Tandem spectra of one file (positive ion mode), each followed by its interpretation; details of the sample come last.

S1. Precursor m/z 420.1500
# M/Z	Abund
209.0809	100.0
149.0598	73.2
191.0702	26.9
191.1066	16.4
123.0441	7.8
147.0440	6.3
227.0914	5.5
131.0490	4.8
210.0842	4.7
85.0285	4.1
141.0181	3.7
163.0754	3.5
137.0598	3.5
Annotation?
Likely formula C17H22O11 ([M+NH4]+, ion C17H26NO11+). Retention time: 1.3 min.
Annotated peaks: 227.0914 C11H15O5+; 209.0809 C11H13O4+; 191.1066 C12H15O2+; 191.0702 C11H11O3+; 149.0598 C9H9O2+; 147.0440 C9H7O2+; 131.0490 C9H7O+; 123.0441 C7H7O2+; 85.0285 C4H5O2+
Structure candidates for C17H22O11 [M+NH4]+, most likely first: O=C(CCC(O)Cc1ccc(O)c(O)c1)OC1OC(C(=O)O)C(O)C(O)C1O: 0.18; O=C(CCC(O)Cc1cc(O)cc(O)c1)OC1OC(C(=O)O)C(O)C(O)C1O: 0.04; other: 0.78

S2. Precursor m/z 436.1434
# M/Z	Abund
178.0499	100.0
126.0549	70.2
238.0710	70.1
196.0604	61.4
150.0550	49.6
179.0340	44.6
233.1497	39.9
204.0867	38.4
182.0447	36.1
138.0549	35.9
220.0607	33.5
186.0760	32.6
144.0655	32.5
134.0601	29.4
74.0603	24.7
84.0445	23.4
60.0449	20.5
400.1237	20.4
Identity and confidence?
Likely formula C17H25NO12 ([M+H]+, ion C17H26NO12+). Retention time: 1.2 min.
Annotated peaks: 400.1237 C17H22NO10+ (loss of 2 H2O); 238.0710 C11H12NO5+; 220.0607 C11H10NO4+; 204.0867 C8H14NO5+; 196.0604 C9H10NO4+; 186.0760 C8H12NO4+; 182.0447 C8H8NO4+; 179.0340 C9H7O4+; 178.0499 C9H8NO3+; 150.0550 C8H8NO2+; 144.0655 C6H10NO3+; 138.0549 C7H8NO2+; 134.0601 C8H8NO+; 126.0549 C6H8NO2+; 84.0445 C4H6NO+; 74.0603 C3H8NO+; 60.0449 C2H6NO+
Structure candidates for C17H25NO12 [M+H]+, most likely first: CC(=O)NC1C(O)CC(O)(C(=O)O)OC1C(OC(C)=O)C(COC(C)=O)OC(C)=O: 0.46; CC(=O)NC1C(OC(C)=O)CC(O)(C(=O)O)OC1C(OC(C)=O)C(O)COC(C)=O: 0.22; CC(=O)NC1C(OC(C)=O)CC(O)(C(=O)O)OC1C(O)C(COC(C)=O)OC(C)=O: 0.06; other: 0.26

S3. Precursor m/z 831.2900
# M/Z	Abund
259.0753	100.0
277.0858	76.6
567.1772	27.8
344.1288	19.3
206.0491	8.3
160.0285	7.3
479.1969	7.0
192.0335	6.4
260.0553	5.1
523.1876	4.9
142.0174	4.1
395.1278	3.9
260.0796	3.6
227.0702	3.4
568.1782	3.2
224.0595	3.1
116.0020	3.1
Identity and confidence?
No annotation. Retention time: 1.7 min.

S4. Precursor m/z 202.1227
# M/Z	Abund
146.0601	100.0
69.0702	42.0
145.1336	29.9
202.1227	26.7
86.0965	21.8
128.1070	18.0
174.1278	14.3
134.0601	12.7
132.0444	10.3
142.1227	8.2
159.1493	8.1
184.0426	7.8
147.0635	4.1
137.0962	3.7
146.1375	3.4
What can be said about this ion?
Likely formula C13H15NO ([M+H]+, ion C13H16NO+). Class: Indoles and derivatives. Retention time: 1.2 min.
Annotated peaks: 202.1227 C13H16NO+ (precursor); 174.1278 C12H16N+ (loss of CO); 146.0601 C9H8NO+ (loss of C4H8); 134.0601 C8H8NO+ (loss of C5H8); 132.0444 C8H6NO+ (loss of C5H10); 86.0965 C5H12N+; 69.0702 C5H9+

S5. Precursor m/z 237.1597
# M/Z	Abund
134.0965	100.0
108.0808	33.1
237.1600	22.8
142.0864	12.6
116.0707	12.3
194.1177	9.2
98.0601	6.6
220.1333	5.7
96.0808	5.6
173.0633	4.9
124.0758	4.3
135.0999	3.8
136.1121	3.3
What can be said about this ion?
Tentative composition C13H21N2O2+. Retention time: 1.6 min.
Annotated peaks: 237.1600 C13H21N2O2+ (precursor); 220.1333 C13H18NO2+ (loss of NH3); 194.1177 C11H16NO2+ (loss of C2H5N); 142.0864 C7H12NO2+ (loss of C6H9N); 134.0965 C9H12N+; 124.0758 C7H10NO+; 116.0707 C5H10NO2+; 108.0808 C7H10N+; 98.0601 C5H8NO+; 96.0808 C6H10N+

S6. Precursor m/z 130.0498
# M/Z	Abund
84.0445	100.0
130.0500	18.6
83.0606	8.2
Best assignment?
Composition C5H8NO3+; not identified further. Possibly formed in the source. Retention time: 1.4 min.
Annotated peaks: 130.0500 C5H8NO3+ (precursor); 84.0445 C4H6NO+ (loss of CH2O2)

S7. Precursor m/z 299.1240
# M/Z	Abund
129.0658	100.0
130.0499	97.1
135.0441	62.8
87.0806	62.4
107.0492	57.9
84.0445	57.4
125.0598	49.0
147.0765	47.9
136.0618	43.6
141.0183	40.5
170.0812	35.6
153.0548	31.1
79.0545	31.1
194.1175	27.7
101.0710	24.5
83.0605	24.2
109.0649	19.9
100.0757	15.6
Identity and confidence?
Likely formula C13H18N2O6 ([M+H]+, ion C13H19N2O6+). Class: Carboxylic acids and derivatives. Retention time: 0.9 min.
Annotated peaks: 194.1175 C11H16NO2+; 170.0812 C8H12NO3+; 153.0548 C8H9O3+; 147.0765 C5H11N2O3+; 141.0183 C6H5O4+; 135.0441 C8H7O2+; 130.0499 C5H8NO3+; 129.0658 C5H9N2O2+; 125.0598 C7H9O2+; 109.0649 C7H9O+; 107.0492 C7H7O+; 101.0710 C4H9N2O+; 100.0757 C5H10NO+; 87.0806 C5H11O+; 84.0445 C4H6NO+; 83.0605 C4H7N2+; 79.0545 C6H7+

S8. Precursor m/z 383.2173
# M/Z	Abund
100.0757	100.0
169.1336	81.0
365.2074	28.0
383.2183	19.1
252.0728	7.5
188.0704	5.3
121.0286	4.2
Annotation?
Tentative composition C19H31N2O6+. Retention time: 1.1 min.
Annotated peaks: 383.2183 C19H31N2O6+ (precursor); 365.2074 C19H29N2O5+ (loss of H2O); 188.0704 C11H10NO2+; 169.1336 C9H17N2O+; 121.0286 C7H5O2+; 100.0757 C5H10NO+

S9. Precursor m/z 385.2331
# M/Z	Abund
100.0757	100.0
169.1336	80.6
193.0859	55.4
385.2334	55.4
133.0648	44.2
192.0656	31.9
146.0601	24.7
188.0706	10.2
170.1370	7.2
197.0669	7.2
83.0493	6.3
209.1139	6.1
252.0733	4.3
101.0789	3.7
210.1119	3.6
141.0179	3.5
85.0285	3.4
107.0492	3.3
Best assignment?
Tentative composition C19H33N2O6+. Retention time: 1.0 min.
Annotated peaks: 385.2334 C19H33N2O6+ (precursor); 209.1139 C7H17N2O5+; 193.0859 C11H13O3+; 192.0656 C10H10NO3+; 188.0706 C11H10NO2+; 169.1336 C9H17N2O+; 146.0601 C9H8NO+; 133.0648 C9H9O+; 100.0757 C5H10NO+; 83.0493 C5H7O+

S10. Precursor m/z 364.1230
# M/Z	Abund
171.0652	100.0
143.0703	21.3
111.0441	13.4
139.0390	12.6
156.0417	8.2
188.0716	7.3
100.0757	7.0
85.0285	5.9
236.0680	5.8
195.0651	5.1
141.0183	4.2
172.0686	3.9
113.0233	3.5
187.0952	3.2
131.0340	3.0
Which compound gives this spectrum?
Likely formula C14H18O10 ([M+NH4]+, ion C14H22NO10+). Class: Organooxygen compounds. Retention time: 1.1 min.
Annotated peaks: 195.0651 C10H11O4+; 188.0716 C11H10NO2+; 171.0652 C8H11O4+; 143.0703 C7H11O3+; 141.0183 C6H5O4+; 139.0390 C7H7O3+; 111.0441 C6H7O2+; 85.0285 C4H5O2+

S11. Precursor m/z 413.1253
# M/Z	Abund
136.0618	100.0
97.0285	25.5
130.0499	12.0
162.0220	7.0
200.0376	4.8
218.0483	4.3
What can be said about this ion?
Likely formula C15H20N6O6S ([M+H]+, ion C15H21N6O6S+). Class: 5'-deoxyribonucleosides. Retention time: 0.6 min.
Annotated peaks: 218.0483 C8H12NO4S+; 200.0376 C8H10NO3S+; 162.0220 C5H8NO3S+; 136.0618 C5H6N5+; 130.0499 C5H8NO3+; 97.0285 C5H5O2+
Structure candidates for C15H20N6O6S [M+H]+, most likely first: CC(=O)NC(CSCC1OC(n2cnc3c(N)ncnc32)C(O)C1O)C(=O)O (in silico): 0.22; other: 0.78

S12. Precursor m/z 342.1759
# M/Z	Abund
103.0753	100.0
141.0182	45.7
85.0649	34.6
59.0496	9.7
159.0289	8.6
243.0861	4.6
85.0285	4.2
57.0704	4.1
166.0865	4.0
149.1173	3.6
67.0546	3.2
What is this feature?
Likely formula C13H24O9 ([M+NH4]+, ion C13H28NO9+). Class: Organooxygen compounds. Retention time: 1.3 min.
Annotated peaks: 243.0861 C11H15O6+ (loss of C2H13NO3); 166.0865 C9H12NO2+; 159.0289 C6H7O5+; 141.0182 C6H5O4+; 103.0753 C5H11O2+; 85.0649 C5H9O+; 85.0285 C4H5O2+; 59.0496 C3H7O+; 57.0704 C4H9+

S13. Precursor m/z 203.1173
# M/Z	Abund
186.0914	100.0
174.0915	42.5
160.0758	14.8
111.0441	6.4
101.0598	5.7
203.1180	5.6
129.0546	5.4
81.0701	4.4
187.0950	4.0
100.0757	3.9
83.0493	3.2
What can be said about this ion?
Likely formula C12H14N2O ([M+H]+, ion C12H15N2O+). Retention time: 0.8 min.
Annotated peaks: 203.1180 C12H15N2O+ (precursor); 186.0914 C12H12NO+ (loss of NH3); 174.0915 C11H12NO+ (loss of CH3N); 160.0758 C10H10NO+ (loss of C2H5N); 81.0701 C6H9+
Structure candidates for C12H14N2O [M+H]+, most likely first: Tetrahydroharmol, CC1NCCc2c1[nH]c1cc(O)ccc21: 0.35; 1-methyl-2,3,4,9-tetrahydro-1H-pyrido[3,4-b]indol-6-ol, CC1NCCc2c1[nH]c1ccc(O)cc21: 0.09; 1,2,3,4,5,6-hexahydroazepino[4,5-b]indol-8-ol, Oc1ccc2c3c([nH]c2c1)CCNCC3: 0.08; 1-methyl-2,3,4,9-tetrahydro-1H-pyrido[3,4-b]indol-5-ol, CC1NCCc2c1[nH]c1cccc(O)c21: 0.05; other: 0.43

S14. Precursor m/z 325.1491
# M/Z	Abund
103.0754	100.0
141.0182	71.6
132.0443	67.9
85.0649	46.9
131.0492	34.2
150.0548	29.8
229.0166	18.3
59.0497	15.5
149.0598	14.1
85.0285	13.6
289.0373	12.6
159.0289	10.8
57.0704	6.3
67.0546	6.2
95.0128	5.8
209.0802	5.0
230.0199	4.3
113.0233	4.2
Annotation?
Likely formula C13H24O9 ([M+H]+, ion C13H25O9+). Retention time: 1.2 min.
Annotated peaks: 209.0802 C11H13O4+; 159.0289 C6H7O5+; 149.0598 C9H9O2+; 141.0182 C6H5O4+; 131.0492 C9H7O+; 113.0233 C5H5O3+; 103.0754 C5H11O2+; 95.0128 C5H3O2+; 85.0649 C5H9O+; 85.0285 C4H5O2+; 67.0546 C5H7+; 59.0497 C3H7O+; 57.0704 C4H9+

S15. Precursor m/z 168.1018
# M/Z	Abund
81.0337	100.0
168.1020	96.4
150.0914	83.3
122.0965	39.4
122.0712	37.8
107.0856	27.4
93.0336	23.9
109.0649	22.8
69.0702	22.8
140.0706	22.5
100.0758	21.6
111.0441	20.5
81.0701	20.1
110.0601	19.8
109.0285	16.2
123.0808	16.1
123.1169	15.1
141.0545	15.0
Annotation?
Composition C9H14NO2+; not identified further. Retention time: 0.9 min.
Annotated peaks: 168.1020 C9H14NO2+ (precursor); 150.0914 C9H12NO+ (loss of H2O); 140.0706 C7H10NO2+ (loss of C2H4); 123.0808 C8H11O+ (loss of CH3NO); 122.0965 C8H12N+ (loss of CH2O2); 111.0441 C6H7O2+ (loss of C3H7N); 110.0601 C6H8NO+ (loss of C3H6O); 109.0649 C7H9O+ (loss of C2H5NO); 109.0285 C6H5O2+ (loss of C3H9N); 107.0856 C8H11+ (loss of CH3NO2); 100.0758 C5H10NO+ (loss of C4H4O); 93.0336 C6H5O+ (loss of C3H9NO); 81.0701 C6H9+ (loss of C3H5NO2); 81.0337 C5H5O+ (loss of C4H9NO); 69.0702 C5H9+ (loss of C4H5NO2)

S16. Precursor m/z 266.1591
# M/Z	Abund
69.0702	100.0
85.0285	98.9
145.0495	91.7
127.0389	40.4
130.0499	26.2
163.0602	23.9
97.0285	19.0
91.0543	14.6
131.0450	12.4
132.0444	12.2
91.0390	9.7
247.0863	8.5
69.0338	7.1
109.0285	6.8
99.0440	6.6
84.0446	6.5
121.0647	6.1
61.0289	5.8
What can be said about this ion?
Composition C11H24NO6+; not identified further. Retention time: 1.1 min.
Annotated peaks: 163.0602 C6H11O5+; 145.0495 C6H9O4+; 127.0389 C6H7O3+; 121.0647 C8H9O+; 109.0285 C6H5O2+; 99.0440 C5H7O2+; 97.0285 C5H5O2+; 91.0543 C7H7+; 91.0390 C3H7O3+; 85.0285 C4H5O2+; 69.0702 C5H9+; 69.0338 C4H5O+; 61.0289 C2H5O2+

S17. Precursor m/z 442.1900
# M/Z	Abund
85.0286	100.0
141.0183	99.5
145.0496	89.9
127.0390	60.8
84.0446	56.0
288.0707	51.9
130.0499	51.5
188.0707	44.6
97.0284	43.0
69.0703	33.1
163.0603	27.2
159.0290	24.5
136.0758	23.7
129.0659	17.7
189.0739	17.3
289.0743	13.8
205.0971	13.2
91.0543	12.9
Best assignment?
Composition C17H32NO12+; not identified further. Retention time: 1.0 min.
Annotated peaks: 188.0707 C11H10NO2+; 163.0603 C6H11O5+; 159.0290 C6H7O5+; 145.0496 C6H9O4+; 141.0183 C6H5O4+; 127.0390 C6H7O3+; 97.0284 C5H5O2+; 91.0543 C7H7+; 85.0286 C4H5O2+; 69.0703 C5H9+

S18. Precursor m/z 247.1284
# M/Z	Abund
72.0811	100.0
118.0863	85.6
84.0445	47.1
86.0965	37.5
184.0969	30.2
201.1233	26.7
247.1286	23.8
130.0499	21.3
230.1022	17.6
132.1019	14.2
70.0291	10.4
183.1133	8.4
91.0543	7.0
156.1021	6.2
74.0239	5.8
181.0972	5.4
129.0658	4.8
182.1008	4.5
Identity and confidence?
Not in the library, but it fragments like gamma-Glutamylleucine (CC(C)CC(NC(=O)CCC(N)C(=O)O)C(=O)O) offset by -14.0157 = -CH2. That gives C10H18N2O5 ([M+H]+). The formula is firmer than the structure. Retention time: 0.5 min.
Annotated peaks: 247.1286 C10H19N2O5+ (precursor); 230.1022 C10H16NO5+ (loss of NH3); 184.0969 C9H14NO3+ (loss of CH5NO2); 156.1021 C8H14NO2+ (loss of C2H5NO3); 132.1019 C6H14NO2+; 130.0499 C5H8NO3+; 118.0863 C5H12NO2+; 86.0965 C5H12N+; 84.0445 C4H6NO+; 72.0811 C4H10N+; 70.0291 C3H4NO+

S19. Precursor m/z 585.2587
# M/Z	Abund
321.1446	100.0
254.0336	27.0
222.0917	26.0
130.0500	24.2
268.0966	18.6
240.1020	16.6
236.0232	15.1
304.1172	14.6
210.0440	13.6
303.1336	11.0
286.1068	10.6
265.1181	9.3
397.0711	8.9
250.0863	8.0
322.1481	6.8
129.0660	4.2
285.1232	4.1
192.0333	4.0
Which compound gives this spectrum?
Unknown. Retention time: 1.6 min.

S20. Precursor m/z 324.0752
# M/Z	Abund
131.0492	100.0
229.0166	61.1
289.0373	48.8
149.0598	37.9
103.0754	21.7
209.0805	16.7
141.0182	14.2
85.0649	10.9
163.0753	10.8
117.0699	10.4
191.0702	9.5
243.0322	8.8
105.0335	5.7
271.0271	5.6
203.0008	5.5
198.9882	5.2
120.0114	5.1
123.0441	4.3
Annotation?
Likely formula C11H14O8S ([M+NH4]+, ion C11H18NO8S+). Retention time: 1.2 min.
Annotated peaks: 289.0373 C11H13O7S+ (loss of H2O + NH3); 271.0271 C11H11O6S+ (loss of 2 H2O + NH3); 243.0322 C10H11O5S+ (loss of CH7NO3); 229.0166 C9H9O5S+ (loss of C2H9NO3); 203.0008 C7H7O5S+; 163.0753 C10H11O2+; 149.0598 C9H9O2+; 141.0182 C6H5O4+; 131.0492 C9H7O+; 123.0441 C7H7O2+; 117.0699 C9H9+; 105.0335 C7H5O+; 103.0754 C5H11O2+; 85.0649 C5H9O+
Structure candidates for C11H14O8S [M+NH4]+, most likely first: 4-hydroxy-5-(4-hydroxy-3-sulfooxyphenyl)pentanoic acid, O=C(O)CCC(O)Cc1ccc(O)c(OS(=O)(=O)O)c1: 0.25; 4-Hydroxy-5-(3',4'-dihydroxyphenyl)-valeric acid 4'-sulfate, O=C(O)CCC(O)Cc1ccc(OS(=O)(=O)O)c(O)c1: 0.07; 4-hydroxy-5-(dihydroxyphenyl)-valeric acid-O-sulphate, O=C(CCC(O)Cc1ccc(O)c(O)c1)OS(=O)(=O)O: 0.03; other: 0.65

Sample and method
Source: Homo sapiens
Instrument: Q Exactive
Sample: clinical group: healthy; extract: methanol; material: urine; method: C18 positive ESI, Q Exactive
Study: Amerindians UrbanizationGradient
